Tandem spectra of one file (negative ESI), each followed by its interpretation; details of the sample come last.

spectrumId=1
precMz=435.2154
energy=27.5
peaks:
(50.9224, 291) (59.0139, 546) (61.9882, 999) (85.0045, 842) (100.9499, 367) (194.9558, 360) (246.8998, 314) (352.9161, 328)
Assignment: Unknown.

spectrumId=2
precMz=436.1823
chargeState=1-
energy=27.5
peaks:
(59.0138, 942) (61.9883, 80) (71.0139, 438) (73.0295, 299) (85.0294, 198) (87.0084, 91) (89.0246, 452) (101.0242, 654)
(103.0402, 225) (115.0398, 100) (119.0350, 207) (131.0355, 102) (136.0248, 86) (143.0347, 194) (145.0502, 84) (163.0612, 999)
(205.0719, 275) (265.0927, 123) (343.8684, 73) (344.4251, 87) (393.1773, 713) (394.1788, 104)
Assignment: Tentative composition C18H30NO11-.
Peaks: m/z 393.1773 C17H29O10- loss of HNCO; m/z 265.0927 C10H17O8-; m/z 205.0719 C8H13O6-; m/z 163.0612 C6H11O5-; m/z 145.0502 C6H9O4-; m/z 143.0347 C6H7O4-; m/z 136.0248 C3H6NO5-; m/z 131.0355 C5H7O4-; m/z 119.0350 C4H7O4-; m/z 115.0398 C5H7O3-; m/z 103.0402 C4H7O3-; m/z 101.0242 C4H5O3-; m/z 89.0246 C3H5O3-; m/z 87.0084 C3H3O3-; m/z 85.0294 C4H5O2-; m/z 73.0295 C3H5O2-; m/z 71.0139 C3H3O2-; m/z 59.0138 C2H3O2-

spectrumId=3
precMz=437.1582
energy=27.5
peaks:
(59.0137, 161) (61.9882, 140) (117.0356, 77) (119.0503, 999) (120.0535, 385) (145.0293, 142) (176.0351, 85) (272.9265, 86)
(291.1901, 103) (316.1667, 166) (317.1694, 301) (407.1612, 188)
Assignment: Not annotated.

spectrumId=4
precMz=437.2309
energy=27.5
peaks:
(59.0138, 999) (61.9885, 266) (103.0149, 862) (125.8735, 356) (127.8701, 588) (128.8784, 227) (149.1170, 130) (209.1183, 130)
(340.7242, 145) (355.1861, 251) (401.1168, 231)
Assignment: No confident match or formula.

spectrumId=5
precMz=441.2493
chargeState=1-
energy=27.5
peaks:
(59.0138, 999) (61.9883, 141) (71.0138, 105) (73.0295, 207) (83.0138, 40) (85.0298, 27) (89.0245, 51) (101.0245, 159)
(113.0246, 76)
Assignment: Ion formula C23H37O8-; adduct and structure open.
Peaks: m/z 113.0246 C5H5O3-; m/z 101.0245 C4H5O3-; m/z 89.0245 C3H5O3-; m/z 83.0138 C4H3O2-; m/z 73.0295 C3H5O2-; m/z 71.0138 C3H3O2-; m/z 59.0138 C2H3O2-

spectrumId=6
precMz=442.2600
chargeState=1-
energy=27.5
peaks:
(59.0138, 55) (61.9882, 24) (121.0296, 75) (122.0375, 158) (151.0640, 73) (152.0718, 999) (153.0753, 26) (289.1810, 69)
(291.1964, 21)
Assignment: C26H36NO5-; most likely C26H37NO5 as [M-H]-. No structure assigned.
Peaks: m/z 289.1810 C18H25O3-; m/z 152.0718 C8H10NO2-; m/z 122.0375 C7H6O2-•; m/z 121.0296 C7H5O2-; m/z 59.0138 C2H3O2-

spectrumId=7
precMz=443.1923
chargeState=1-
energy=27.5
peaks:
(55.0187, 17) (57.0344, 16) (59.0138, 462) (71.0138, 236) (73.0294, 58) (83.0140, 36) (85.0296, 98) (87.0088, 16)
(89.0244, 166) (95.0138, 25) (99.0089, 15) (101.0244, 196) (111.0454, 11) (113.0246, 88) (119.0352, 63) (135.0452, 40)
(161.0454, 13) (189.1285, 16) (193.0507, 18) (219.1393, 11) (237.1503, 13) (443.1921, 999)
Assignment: C21H31O10-; most likely C21H32O10 as [M-H]-. No structure assigned. Likely class: Prenol lipids.
Peaks: m/z 443.1921 precursor; m/z 135.0452 C8H7O2-; m/z 119.0352 C4H7O4-; m/z 113.0246 C5H5O3-; m/z 101.0244 C4H5O3-; m/z 95.0138 C5H3O2-; m/z 89.0244 C3H5O3-; m/z 85.0296 C4H5O2-; m/z 83.0140 C4H3O2-; m/z 73.0294 C3H5O2-; m/z 71.0138 C3H3O2-; m/z 59.0138 C2H3O2-
Candidates for C21H32O10 [M-H]-, with the chance of each: dihydrophaseic acid 4-O-glucoside, CC(C=CC1(O)C2(C)COC1(C)CC(OC1OC(CO)C(O)C(O)C1O)C2)=CC(=O)O 16%; other 84%

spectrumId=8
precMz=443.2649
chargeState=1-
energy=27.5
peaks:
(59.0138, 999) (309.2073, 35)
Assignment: Ion formula C23H39O8-; adduct and structure open.
Peaks: m/z 59.0138 C2H3O2-

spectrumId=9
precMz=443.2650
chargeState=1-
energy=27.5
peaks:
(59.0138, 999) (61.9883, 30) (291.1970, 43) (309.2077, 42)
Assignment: Ion formula C23H39O8-; adduct and structure open.
Peaks: m/z 309.2077 C18H29O4-; m/z 291.1970 C18H27O3-; m/z 59.0138 C2H3O2-

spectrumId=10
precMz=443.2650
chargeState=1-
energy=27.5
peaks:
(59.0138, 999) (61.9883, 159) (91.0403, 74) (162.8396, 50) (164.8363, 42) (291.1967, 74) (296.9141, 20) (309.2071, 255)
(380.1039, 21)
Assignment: Ion formula C23H39O8-; adduct and structure open.
Peaks: m/z 309.2071 C18H29O4-; m/z 291.1967 C18H27O3-; m/z 91.0403 C3H7O3-; m/z 59.0138 C2H3O2-

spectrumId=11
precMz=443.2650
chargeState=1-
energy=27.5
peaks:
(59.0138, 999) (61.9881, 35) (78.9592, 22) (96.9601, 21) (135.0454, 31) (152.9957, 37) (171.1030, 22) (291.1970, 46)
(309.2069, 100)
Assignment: Ion formula C23H39O8-; adduct and structure open.
Peaks: m/z 309.2069 C18H29O4-; m/z 291.1970 C18H27O3-; m/z 59.0138 C2H3O2-

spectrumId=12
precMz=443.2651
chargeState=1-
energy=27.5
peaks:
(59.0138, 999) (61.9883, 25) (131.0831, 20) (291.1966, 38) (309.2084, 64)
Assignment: Ion formula C23H39O8-; adduct and structure open.
Peaks: m/z 309.2084 C18H29O4-; m/z 59.0138 C2H3O2-

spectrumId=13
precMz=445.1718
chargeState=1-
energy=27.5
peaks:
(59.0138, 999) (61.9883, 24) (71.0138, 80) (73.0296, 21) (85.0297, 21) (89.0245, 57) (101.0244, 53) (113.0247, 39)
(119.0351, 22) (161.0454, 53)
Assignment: Ion formula C20H29O11-; adduct and structure open.
Peaks: m/z 161.0454 C6H9O5-; m/z 101.0244 C4H5O3-; m/z 89.0245 C3H5O3-; m/z 71.0138 C3H3O2-; m/z 59.0138 C2H3O2-

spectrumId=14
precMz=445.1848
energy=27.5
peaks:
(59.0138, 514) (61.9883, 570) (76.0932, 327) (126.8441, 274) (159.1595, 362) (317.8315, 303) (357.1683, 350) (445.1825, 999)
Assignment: Unassigned.

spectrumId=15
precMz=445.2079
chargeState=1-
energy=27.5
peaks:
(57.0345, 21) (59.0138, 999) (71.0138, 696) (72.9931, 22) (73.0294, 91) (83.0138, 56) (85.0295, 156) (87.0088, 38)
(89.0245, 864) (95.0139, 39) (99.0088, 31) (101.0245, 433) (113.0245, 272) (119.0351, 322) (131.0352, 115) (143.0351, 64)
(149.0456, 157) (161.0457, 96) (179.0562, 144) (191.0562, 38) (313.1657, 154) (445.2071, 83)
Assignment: C21H33O10-; most likely C21H34O10 as [M-H]-. No structure assigned. Likely class: Prenol lipids.
Peaks: m/z 445.2071 precursor; m/z 313.1657 C16H25O6-; m/z 179.0562 C6H11O6-; m/z 161.0457 C6H9O5-; m/z 149.0456 C5H9O5-; m/z 143.0351 C6H7O4-; m/z 131.0352 C5H7O4-; m/z 119.0351 C4H7O4-; m/z 113.0245 C5H5O3-; m/z 101.0245 C4H5O3-; m/z 89.0245 C3H5O3-; m/z 85.0295 C4H5O2-; m/z 83.0138 C4H3O2-; m/z 73.0294 C3H5O2-; m/z 71.0138 C3H3O2-; m/z 59.0138 C2H3O2-
Candidates, with the chance of each: CC(C=CC1(O)C(C)(C)CC(OC2OC(CO)C(O)C(O)C2O)CC1(C)O)=CC(=O)O as [M-H]- 5%; CC(=O)C=CC=C1C(C)(C)CC(OC2OC(CO)C(O)C(O)C2O)CC1(C)O as [M+HCOO]- 4%; CC(=CCC(COC1OC(CO)C(O)C(O)C1O)C(C)C(=O)O)CC1CC(C)C(=O)O1 as [M-H]- 3%; other 88%

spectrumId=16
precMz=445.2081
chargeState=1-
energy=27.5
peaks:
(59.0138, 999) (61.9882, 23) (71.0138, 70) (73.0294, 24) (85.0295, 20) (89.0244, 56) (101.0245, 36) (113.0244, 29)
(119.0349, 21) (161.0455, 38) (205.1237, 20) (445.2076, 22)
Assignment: Ion formula C21H33O10-; adduct and structure open. Likely class: Fatty Acyls.
Peaks: m/z 445.2076 precursor; m/z 89.0244 C3H5O3-; m/z 71.0138 C3H3O2-; m/z 59.0138 C2H3O2-

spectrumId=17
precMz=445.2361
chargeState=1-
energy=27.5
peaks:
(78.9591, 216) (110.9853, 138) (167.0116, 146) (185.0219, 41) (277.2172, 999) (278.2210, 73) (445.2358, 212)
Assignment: C22H38O7P-; most likely C22H39O7P as [M-H]-. No structure assigned. Likely class: Glycerophospholipids.
Peaks: m/z 445.2358 precursor; m/z 277.2172 C18H29O2-; m/z 185.0219 C4H10O6P-; m/z 167.0116 C4H8O5P-; m/z 110.9853 CH4O4P-; m/z 78.9591 O3P-
Candidates for C22H39O7P [M-H]-, with the chance of each: CCC=CCC=CCC=CCCCCCCCC(=O)OCC(O)COP(=O)(O)OC (in silico) 13%; CCC=CCC=CCC=CCCCCCCCC(=O)OC(CO)COP(=O)(O)OC (in silico) 4%; other 83%

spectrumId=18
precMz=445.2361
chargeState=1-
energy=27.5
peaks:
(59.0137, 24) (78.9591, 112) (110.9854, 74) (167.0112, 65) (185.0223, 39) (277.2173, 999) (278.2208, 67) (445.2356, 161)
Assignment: C22H38O7P-; most likely C22H39O7P as [M-H]-. No structure assigned. Likely class: Glycerophospholipids.
Peaks: m/z 445.2356 precursor; m/z 277.2173 C18H29O2-; m/z 167.0112 C4H8O5P-; m/z 110.9854 CH4O4P-; m/z 78.9591 O3P-
Candidates for C22H39O7P [M-H]-, with the chance of each: CCC=CCC=CCC=CCCCCCCCC(=O)OCC(O)COP(=O)(O)OC (in silico) 13%; CCC=CCC=CCC=CCCCCCCCC(=O)OC(CO)COP(=O)(O)OC (in silico) 4%; other 83%

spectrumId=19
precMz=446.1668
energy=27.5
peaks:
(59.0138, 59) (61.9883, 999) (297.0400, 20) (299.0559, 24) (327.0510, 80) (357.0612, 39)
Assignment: Unknown.

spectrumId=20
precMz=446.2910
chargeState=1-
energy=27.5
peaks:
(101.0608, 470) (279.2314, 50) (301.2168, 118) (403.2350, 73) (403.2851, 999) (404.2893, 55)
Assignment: Ion formula C26H40NO5-; adduct and structure open.
Peaks: m/z 403.2851 C25H39O4- loss of HNCO; m/z 301.2168 C20H29O2-; m/z 101.0608 C5H9O2-
Candidates for C26H41NO5 [M-H]-, with the chance of each: CC12CCC(OC3CCCCO3)CC1CCC1C2CCC2(C)C3(CCC12O)COC(=O)N3 12%; other 88%

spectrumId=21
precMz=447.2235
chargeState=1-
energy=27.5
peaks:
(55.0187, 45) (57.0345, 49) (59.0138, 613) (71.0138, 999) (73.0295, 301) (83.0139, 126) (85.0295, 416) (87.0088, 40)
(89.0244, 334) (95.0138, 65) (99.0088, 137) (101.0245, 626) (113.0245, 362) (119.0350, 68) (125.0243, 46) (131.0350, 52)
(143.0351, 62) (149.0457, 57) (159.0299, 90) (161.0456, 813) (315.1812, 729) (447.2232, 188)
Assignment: C21H35O10-; most likely C21H36O10 as [M-H]-. No structure assigned. Likely class: Prenol lipids.
Peaks: m/z 447.2232 precursor; m/z 315.1812 C16H27O6-; m/z 161.0456 C6H9O5-; m/z 159.0299 C6H7O5-; m/z 149.0457 C5H9O5-; m/z 143.0351 C6H7O4-; m/z 131.0350 C5H7O4-; m/z 125.0243 C6H5O3-; m/z 119.0350 C4H7O4-; m/z 113.0245 C5H5O3-; m/z 101.0245 C4H5O3-; m/z 99.0088 C4H3O3-; m/z 95.0138 C5H3O2-; m/z 89.0244 C3H5O3-; m/z 87.0088 C3H3O3-; m/z 85.0295 C4H5O2-; m/z 83.0139 C4H3O2-; m/z 73.0295 C3H5O2-; m/z 71.0138 C3H3O2-; m/z 59.0138 C2H3O2-; m/z 57.0345 C3H5O-; m/z 55.0187 C3H3O-

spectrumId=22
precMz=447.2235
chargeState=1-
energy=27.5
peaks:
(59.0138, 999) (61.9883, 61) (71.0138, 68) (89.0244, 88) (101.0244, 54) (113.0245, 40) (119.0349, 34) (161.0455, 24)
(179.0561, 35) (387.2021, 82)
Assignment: Ion formula C21H35O10-; adduct and structure open. Likely class: Prenol lipids.
Peaks: m/z 387.2021 C19H31O8- loss of C2H4O2; m/z 113.0245 C5H5O3-; m/z 101.0244 C4H5O3-; m/z 89.0244 C3H5O3-; m/z 71.0138 C3H3O2-; m/z 59.0138 C2H3O2-

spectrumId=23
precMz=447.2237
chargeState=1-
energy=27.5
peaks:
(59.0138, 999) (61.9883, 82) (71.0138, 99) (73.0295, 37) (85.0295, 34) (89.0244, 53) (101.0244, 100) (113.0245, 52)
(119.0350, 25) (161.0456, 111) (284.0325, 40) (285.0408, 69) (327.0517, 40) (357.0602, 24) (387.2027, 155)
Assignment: Ion formula C21H35O10-; adduct and structure open. Likely class: Prenol lipids.
Peaks: m/z 387.2027 C19H31O8- loss of C2H4O2; m/z 161.0456 C6H9O5-; m/z 113.0245 C5H5O3-; m/z 101.0244 C4H5O3-; m/z 89.0244 C3H5O3-; m/z 71.0138 C3H3O2-; m/z 59.0138 C2H3O2-

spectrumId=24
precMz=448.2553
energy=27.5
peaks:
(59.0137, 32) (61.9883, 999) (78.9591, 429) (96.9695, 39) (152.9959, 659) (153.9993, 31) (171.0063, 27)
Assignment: No confident match or formula.

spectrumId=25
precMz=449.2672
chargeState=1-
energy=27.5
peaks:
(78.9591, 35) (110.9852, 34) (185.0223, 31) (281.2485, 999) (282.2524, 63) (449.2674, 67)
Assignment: C22H42O7P-; most likely C22H43O7P as [M-H]-. No structure assigned. Likely class: Glycerophospholipids.
Peaks: m/z 449.2674 precursor; m/z 281.2485 C18H33O2-
Candidates for C22H43O7P [M-H]-, with the chance of each: CCCCCCCCC=CCCCCCCCC(=O)OCC(O)COP(=O)(O)OC 47%; CCCCCCCCC=CCCCCCCCC(=O)OC(CO)COP(=O)(O)OC 17%; (2-methoxy-3-phosphonooxypropyl) (Z)-octadec-9-enoate, CCCCCCCCC=CCCCCCCCC(=O)OCC(COP(=O)(O)O)OC 4%; other 32%

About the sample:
Organism listed for the study: Sagittaria trifolia
Mass spectrometer: Q Exactive
Dataset: Reference metabolome of Sagittaria trifolia, several tissues, redundant spectra removed
